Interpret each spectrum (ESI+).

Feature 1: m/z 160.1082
56.0493:100% "C3H6N+"
57.0446:48% "C2H5N2+"
68.0492:22% "C4H6N+"
69.0333:21% "C4H5O+"
71.0490:31% "C4H7O+"
72.9369:32%
74.0598:80% "C3H8NO+"
86.0598:35% "C4H8NO+"
87.0438:61% "C4H7O2+"
91.0541:35%
-> C6H14N3O2+; most likely C6H13N3O2 as [M+H]+. No structure assigned. Estimated probability 0.94. Retention 60 s.
Possible structures for C6H13N3O2 [M+H]+ (probability): 4-[(N'-methylcarbamimidoyl)amino]butanoic acid, CN=C(N)NCCCC(=O)O, p=28% | other, p=72%

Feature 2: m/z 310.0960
69.0333:3%
70.0649:11% "C4H8N+"
85.0105:4% "C4H5S+"
85.0282:12% "C4H5O2+"
87.0261:38% "C4H7S+"
97.0281:3%
130.0320:48% "C5H8NOS+"
130.9818:3%
146.0270:3%
148.0427:100% "C5H10NO2S+"
-> C11H20NO7S+; most likely C11H19NO7S as [M+H]+. No structure assigned. Likely class: Organooxygen compounds. Estimated probability 0.98. Retention 61 s.

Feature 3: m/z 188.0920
55.0541:100% "C4H7+"
56.0494:100% "C3H6N+"
57.0334:12% "C3H5O+"
60.0442:56% "C2H6NO+"
67.0540:45% "C5H7+"
82.0649:29% "C5H8N+"
83.0490:73% "C5H7O+"
100.0755:43% "C5H10NO+"
101.0595:18% "C5H9O2+"
146.0812:19% "C6H12NO3+"
-> Ion formula C8H14NO4+; adduct and structure open. Estimated probability 1.00. Retention 61 s.

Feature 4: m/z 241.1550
58.0649:100% "C3H8N+"
70.0648:10% "C4H8N+"
70.9415:10%
84.0805:52% "C5H10N+"
88.9521:11%
98.0962:8% "C6H12N+"
128.1067:22% "C7H14NO+"
144.1016:7% "C7H14NO2+"
196.0967:15% "C10H14NO3+"
241.1549:65% "C12H21N2O3+ (precursor)"
-> Ion formula C12H21N2O3+; adduct and structure open. Likely class: Carboxylic acids and derivatives. Estimated probability 1.00. Retention 62 s.
Possible structures (probability): N,N-dimethyl-prolyl-proline, C[N+]1(C)CCCC1C(=O)N1CCCC1C(=O)O as [M]+, p=30% | CN(C)CCC=CC(=O)N1CCCC1C(=O)O as [M+H]+ (in silico), p=3% | other, p=67%

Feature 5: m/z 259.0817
55.0177:25% "C3H3O+"
69.0333:35% "C4H5O+"
83.0489:100% "C5H7O+"
85.0282:63% "C4H5O2+"
123.0439:57% "C7H7O2+"
127.0388:31% "C6H7O3+"
139.0390:98% "C7H7O3+"
151.0390:90% "C8H7O3+"
163.0391:25% "C9H7O3+"
169.0496:24% "C8H9O4+"
-> Ion formula C11H15O7+; adduct and structure open. Estimated probability 0.92. Retention 69 s.

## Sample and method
Source: Piper
Mass spectrometer: Orbitrap ID-X
Preparation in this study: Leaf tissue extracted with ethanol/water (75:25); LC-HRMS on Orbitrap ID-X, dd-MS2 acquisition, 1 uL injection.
This injection: material: leaf; method: LC-HRMS Orbitrap ID-X, dd-MS2, 1 uL injection; extract: ethanol/water 75:25
Data set: Piper Plants LC-HRMS Screening
Keywords: Piper, Plants, DDA Acquisition, Alkaloids
Repository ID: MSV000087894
